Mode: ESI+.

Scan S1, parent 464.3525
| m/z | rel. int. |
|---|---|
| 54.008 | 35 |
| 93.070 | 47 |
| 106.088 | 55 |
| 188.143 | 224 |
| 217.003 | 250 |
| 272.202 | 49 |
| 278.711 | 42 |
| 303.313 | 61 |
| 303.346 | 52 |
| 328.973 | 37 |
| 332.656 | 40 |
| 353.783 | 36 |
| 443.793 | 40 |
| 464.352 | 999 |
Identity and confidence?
Unassigned. tR 6.8 min.

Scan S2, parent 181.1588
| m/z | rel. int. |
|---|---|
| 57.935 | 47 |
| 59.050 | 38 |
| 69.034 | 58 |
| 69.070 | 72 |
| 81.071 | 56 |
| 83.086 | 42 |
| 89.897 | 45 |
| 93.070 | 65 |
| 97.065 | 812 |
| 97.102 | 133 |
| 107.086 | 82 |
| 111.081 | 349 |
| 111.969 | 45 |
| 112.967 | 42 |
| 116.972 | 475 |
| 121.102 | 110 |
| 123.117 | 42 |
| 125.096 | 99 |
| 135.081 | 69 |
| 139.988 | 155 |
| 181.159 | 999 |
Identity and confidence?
The ion is C12H21O+. Likely class: Organooxygen compounds. tR 9.1 min.
Peak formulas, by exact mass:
181.159 precursor
125.096 C8H13O+
123.117 C9H15+
121.102 C9H13+
111.081 C7H11O+
107.086 C8H11+
97.102 C7H13+
97.065 C6H9O+
93.070 C7H9+
83.086 C6H11+
81.071 C6H9+
69.070 C5H9+
69.034 C4H5O+
59.050 C3H7O+

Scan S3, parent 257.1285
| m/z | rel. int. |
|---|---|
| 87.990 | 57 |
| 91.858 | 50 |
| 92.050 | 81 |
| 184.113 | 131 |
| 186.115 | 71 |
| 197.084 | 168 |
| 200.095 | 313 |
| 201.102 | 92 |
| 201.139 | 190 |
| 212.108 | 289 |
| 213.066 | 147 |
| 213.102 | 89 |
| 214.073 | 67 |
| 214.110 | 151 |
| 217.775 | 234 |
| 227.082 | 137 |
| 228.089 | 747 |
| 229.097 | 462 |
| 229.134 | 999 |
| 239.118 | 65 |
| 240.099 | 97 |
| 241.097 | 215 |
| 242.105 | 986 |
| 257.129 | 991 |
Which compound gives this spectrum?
The ion is C15H17N2O2+. tR 6.6 min.
Peak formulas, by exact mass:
257.129 precursor
242.105 C14H14N2O2+•
241.097 C14H13N2O2+
239.118 C15H15N2O+
229.134 C14H17N2O+
229.097 C13H13N2O2+
227.082 C13H11N2O2+
214.110 C13H14N2O+•
213.102 C13H13N2O+
213.066 C12H9N2O2+
212.108 C14H14NO+
201.139 C13H17N2+
201.102 C12H13N2O+
200.095 C12H12N2O+•
197.084 C13H11NO+•
184.113 C13H14N+
92.050 C6H6N+

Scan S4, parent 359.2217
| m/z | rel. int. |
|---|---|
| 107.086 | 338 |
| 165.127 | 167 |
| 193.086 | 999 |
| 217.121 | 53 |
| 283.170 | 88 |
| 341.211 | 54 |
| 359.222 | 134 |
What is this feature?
The ion is C22H31O4+. tR 7.9 min.
Peak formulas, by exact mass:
359.222 precursor
283.170 C19H23O2+
193.086 C11H13O3+
165.127 C11H17O+
107.086 C8H11+

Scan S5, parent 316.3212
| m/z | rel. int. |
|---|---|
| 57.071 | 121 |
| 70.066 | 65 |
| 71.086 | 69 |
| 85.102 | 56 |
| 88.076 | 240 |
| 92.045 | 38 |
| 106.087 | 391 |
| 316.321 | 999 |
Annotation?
The ion is C19H42NO2+. tR 8.5 min.
Peak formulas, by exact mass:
316.321 precursor
85.102 C6H13+
71.086 C5H11+
57.071 C4H9+

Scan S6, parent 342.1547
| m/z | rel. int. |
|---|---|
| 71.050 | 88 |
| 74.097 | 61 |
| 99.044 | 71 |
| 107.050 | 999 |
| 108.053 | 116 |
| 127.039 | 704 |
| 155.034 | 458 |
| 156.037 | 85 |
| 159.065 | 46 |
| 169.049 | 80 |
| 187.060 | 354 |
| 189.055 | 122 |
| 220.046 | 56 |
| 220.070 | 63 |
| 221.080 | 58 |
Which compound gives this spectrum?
Ion C16H24NO7+, likely [M+NH4]+ of C16H20O7; structure open. tR 6.7 min.
Peak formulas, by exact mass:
221.080 C12H13O4+
220.046 C7H10NO7+
187.060 C8H11O5+
169.049 C8H9O4+
159.065 C7H11O4+
155.034 C7H7O4+
127.039 C6H7O3+
107.050 C7H7O+
99.044 C5H7O2+
71.050 C4H7O+

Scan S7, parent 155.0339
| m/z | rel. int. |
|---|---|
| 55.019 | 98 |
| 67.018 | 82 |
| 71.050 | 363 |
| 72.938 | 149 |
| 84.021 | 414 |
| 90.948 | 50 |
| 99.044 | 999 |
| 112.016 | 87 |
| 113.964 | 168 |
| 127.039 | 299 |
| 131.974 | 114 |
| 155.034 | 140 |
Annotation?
The ion is C7H7O4+. tR 6.5 min.
Peak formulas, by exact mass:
155.034 precursor
127.039 C6H7O3+
99.044 C5H7O2+
71.050 C4H7O+
67.018 C4H3O+
55.019 C3H3O+

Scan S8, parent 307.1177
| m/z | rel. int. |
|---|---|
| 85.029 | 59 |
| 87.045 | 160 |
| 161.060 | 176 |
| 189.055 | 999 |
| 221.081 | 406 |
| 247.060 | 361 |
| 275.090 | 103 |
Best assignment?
Ion C16H19O6+, likely [M+H]+ of C16H18O6; structure open. tR 6.6 min.
Peak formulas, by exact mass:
247.060 C13H11O5+
221.081 C12H13O4+
189.055 C11H9O3+
161.060 C10H9O2+
87.045 C4H7O2+
85.029 C4H5O2+

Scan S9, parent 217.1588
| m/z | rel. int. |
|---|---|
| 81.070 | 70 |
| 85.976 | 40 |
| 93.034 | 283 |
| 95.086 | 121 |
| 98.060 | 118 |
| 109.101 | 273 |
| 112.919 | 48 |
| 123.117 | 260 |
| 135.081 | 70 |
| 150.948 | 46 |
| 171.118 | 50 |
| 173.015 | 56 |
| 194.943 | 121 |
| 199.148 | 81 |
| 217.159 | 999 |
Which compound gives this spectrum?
The ion is C15H21O+. tR 7.1 min.
Peak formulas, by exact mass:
217.159 precursor
199.148 C15H19+
171.118 C13H15+
135.081 C9H11O+
123.117 C9H15+
109.101 C8H13+
95.086 C7H11+
93.034 C6H5O+
81.070 C6H9+

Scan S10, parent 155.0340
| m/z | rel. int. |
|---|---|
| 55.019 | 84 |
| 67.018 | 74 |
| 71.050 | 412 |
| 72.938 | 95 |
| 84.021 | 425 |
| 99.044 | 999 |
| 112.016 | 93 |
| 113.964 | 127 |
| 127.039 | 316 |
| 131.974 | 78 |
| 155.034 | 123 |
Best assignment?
The ion is C7H7O4+. tR 8.1 min.
Peak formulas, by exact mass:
155.034 precursor
127.039 C6H7O3+
99.044 C5H7O2+
71.050 C4H7O+
67.018 C4H3O+
55.019 C3H3O+

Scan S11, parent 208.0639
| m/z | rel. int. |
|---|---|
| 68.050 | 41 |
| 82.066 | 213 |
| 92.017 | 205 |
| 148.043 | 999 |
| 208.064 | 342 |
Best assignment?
The ion is C7H14NO4S+. tR 7.0 min.
Peak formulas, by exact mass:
208.064 precursor
148.043 C5H10NO2S+
92.017 C2H6NOS+
82.066 C5H8N+
68.050 C4H6N+

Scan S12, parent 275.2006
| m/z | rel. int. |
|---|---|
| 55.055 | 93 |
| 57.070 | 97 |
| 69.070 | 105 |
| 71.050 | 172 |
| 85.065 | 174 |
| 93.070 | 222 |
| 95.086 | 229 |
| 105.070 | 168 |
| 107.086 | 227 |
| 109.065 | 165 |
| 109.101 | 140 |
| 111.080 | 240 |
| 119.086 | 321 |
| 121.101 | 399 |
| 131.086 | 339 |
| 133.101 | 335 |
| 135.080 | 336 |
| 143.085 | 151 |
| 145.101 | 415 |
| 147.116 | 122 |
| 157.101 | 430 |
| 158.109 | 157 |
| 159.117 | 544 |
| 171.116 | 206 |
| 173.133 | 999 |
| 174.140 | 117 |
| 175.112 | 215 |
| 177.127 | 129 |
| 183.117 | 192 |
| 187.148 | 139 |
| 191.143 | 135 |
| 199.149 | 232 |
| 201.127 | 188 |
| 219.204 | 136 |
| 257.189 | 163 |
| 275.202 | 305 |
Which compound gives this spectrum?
The ion is C18H27O2+. Likely class: Prenol lipids. tR 8.7 min.
Peak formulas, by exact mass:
275.202 precursor
201.127 C14H17O+
199.149 C15H19+
191.143 C13H19O+
187.148 C14H19+
177.127 C12H17O+
175.112 C12H15O+
174.140 C13H18+•
173.133 C13H17+
171.116 C13H15+
159.117 C12H15+
158.109 C12H14+•
157.101 C12H13+
147.116 C11H15+
145.101 C11H13+
143.085 C11H11+
135.080 C9H11O+
133.101 C10H13+
131.086 C10H11+
121.101 C9H13+
119.086 C9H11+
111.080 C7H11O+
109.101 C8H13+
109.065 C7H9O+
107.086 C8H11+
105.070 C8H9+
95.086 C7H11+
93.070 C7H9+
85.065 C5H9O+
71.050 C4H7O+
69.070 C5H9+
57.070 C4H9+
55.055 C4H7+

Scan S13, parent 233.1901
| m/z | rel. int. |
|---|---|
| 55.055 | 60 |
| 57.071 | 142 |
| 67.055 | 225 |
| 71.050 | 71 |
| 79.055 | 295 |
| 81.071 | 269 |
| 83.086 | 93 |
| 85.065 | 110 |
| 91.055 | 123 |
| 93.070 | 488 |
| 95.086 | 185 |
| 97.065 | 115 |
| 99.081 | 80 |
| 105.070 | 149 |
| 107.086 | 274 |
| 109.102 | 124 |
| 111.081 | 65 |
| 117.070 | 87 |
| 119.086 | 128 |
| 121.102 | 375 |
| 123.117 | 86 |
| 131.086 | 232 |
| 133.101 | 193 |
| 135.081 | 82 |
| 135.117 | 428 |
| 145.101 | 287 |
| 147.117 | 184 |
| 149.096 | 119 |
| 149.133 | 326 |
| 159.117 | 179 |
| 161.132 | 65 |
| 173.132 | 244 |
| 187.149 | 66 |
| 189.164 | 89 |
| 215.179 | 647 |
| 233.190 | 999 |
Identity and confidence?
The ion is C16H25O+. tR 9.0 min.
Peak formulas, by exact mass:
233.190 precursor
215.179 C16H23+
189.164 C14H21+
187.149 C14H19+
173.132 C13H17+
161.132 C12H17+
159.117 C12H15+
149.133 C11H17+
149.096 C10H13O+
147.117 C11H15+
145.101 C11H13+
135.117 C10H15+
135.081 C9H11O+
133.101 C10H13+
131.086 C10H11+
123.117 C9H15+
121.102 C9H13+
119.086 C9H11+
117.070 C9H9+
111.081 C7H11O+
109.102 C8H13+
107.086 C8H11+
105.070 C8H9+
99.081 C6H11O+
97.065 C6H9O+
95.086 C7H11+
93.070 C7H9+
91.055 C7H7+
85.065 C5H9O+
83.086 C6H11+
81.071 C6H9+
79.055 C6H7+
71.050 C4H7O+
67.055 C5H7+
57.071 C4H9+
55.055 C4H7+

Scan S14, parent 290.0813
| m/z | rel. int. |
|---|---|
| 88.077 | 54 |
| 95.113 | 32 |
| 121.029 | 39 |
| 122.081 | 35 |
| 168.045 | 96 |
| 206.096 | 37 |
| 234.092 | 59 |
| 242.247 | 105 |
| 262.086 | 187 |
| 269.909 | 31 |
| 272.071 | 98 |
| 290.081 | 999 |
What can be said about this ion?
Ion C18H12NO3+, likely [M+H]+ of C18H11NO3; structure open. tR 7.3 min.
Peak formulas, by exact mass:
290.081 precursor
272.071 C18H10NO2+
262.086 C17H12NO2+
234.092 C16H12NO+
206.096 C15H12N+
168.045 C11H6NO+
121.029 C7H5O2+

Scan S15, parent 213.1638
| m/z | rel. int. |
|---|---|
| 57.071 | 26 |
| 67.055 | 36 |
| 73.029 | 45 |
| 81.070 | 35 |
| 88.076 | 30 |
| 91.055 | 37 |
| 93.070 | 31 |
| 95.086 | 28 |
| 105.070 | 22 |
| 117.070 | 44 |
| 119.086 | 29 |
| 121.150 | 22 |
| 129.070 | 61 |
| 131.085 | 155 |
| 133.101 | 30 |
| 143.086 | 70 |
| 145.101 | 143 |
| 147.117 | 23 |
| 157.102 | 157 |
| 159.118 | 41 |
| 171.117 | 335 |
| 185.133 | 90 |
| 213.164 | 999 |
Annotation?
The ion is C16H21+. tR 8.5 min.
Peak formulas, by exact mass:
213.164 precursor
185.133 C14H17+
171.117 C13H15+
159.118 C12H15+
157.102 C12H13+
147.117 C11H15+
145.101 C11H13+
143.086 C11H11+
133.101 C10H13+
131.085 C10H11+
129.070 C10H9+
119.086 C9H11+
117.070 C9H9+
105.070 C8H9+
95.086 C7H11+
93.070 C7H9+
91.055 C7H7+
81.070 C6H9+
67.055 C5H7+
57.071 C4H9+

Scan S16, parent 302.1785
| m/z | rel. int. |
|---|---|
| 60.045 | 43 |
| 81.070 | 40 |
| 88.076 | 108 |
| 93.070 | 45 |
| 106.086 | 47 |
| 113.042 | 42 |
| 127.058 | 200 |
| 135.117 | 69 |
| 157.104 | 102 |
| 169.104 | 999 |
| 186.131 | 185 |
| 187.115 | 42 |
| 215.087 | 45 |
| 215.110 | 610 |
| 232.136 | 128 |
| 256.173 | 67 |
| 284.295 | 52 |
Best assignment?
Ion C15H28NO3S+, likely [M+H]+ of C15H27NO3S; structure open. Likely class: Carboxylic acids and derivatives. tR 9.1 min.
Peak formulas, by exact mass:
256.173 C14H26NOS+
232.136 C11H22NO2S+
215.110 C11H19O2S+
187.115 C10H19OS+
186.131 C10H20NS+
169.104 C10H17S+
157.104 C9H17S+
135.117 C10H15+
127.058 C7H11S+
113.042 C6H9S+
106.086 C4H12NO2+
93.070 C7H9+
88.076 C4H10NO+
81.070 C6H9+
60.045 C2H6NO+

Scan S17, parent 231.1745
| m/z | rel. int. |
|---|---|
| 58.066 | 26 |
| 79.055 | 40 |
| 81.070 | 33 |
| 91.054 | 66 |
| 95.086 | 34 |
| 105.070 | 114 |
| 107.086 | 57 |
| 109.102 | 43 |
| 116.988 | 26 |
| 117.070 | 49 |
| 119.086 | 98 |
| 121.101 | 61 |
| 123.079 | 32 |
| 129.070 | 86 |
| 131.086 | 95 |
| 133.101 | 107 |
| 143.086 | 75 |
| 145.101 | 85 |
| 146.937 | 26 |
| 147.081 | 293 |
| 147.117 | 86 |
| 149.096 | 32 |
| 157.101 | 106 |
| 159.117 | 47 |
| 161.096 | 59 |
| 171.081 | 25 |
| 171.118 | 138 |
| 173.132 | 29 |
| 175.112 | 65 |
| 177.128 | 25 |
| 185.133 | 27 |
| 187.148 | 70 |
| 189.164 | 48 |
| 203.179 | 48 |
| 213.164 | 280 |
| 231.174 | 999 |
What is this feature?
The ion is C16H23O+. tR 8.6 min.
Peak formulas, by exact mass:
231.174 precursor
213.164 C16H21+
203.179 C15H23+
189.164 C14H21+
187.148 C14H19+
185.133 C14H17+
177.128 C12H17O+
175.112 C12H15O+
171.118 C13H15+
161.096 C11H13O+
159.117 C12H15+
157.101 C12H13+
149.096 C10H13O+
147.117 C11H15+
147.081 C10H11O+
145.101 C11H13+
143.086 C11H11+
133.101 C10H13+
131.086 C10H11+
129.070 C10H9+
121.101 C9H13+
119.086 C9H11+
117.070 C9H9+
109.102 C8H13+
107.086 C8H11+
105.070 C8H9+
95.086 C7H11+
91.054 C7H7+
81.070 C6H9+
79.055 C6H7+

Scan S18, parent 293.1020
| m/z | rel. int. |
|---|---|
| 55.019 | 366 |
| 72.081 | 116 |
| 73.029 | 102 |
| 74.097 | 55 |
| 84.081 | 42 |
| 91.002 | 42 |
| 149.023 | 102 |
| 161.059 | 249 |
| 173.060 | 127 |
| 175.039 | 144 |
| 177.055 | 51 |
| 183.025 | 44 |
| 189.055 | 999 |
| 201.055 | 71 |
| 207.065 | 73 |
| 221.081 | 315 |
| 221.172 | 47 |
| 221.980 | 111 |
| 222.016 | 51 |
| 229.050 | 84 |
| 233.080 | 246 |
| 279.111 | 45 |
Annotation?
The ion is C15H17O6+. tR 6.7 min.
Peak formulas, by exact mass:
233.080 C13H13O4+
229.050 C13H9O4+
221.081 C12H13O4+
207.065 C11H11O4+
201.055 C12H9O3+
189.055 C11H9O3+
177.055 C10H9O3+
175.039 C10H7O3+
173.060 C11H9O2+
161.059 C10H9O2+
149.023 C8H5O3+
91.002 C2H3O4+
73.029 C3H5O2+
55.019 C3H3O+

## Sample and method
Source given for the study: environmental samples
MS platform: Q Exactive HF
Preparation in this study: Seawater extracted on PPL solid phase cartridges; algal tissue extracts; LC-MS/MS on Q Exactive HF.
Material: algal tissue extract
Setting: kelp forest site 1
Title: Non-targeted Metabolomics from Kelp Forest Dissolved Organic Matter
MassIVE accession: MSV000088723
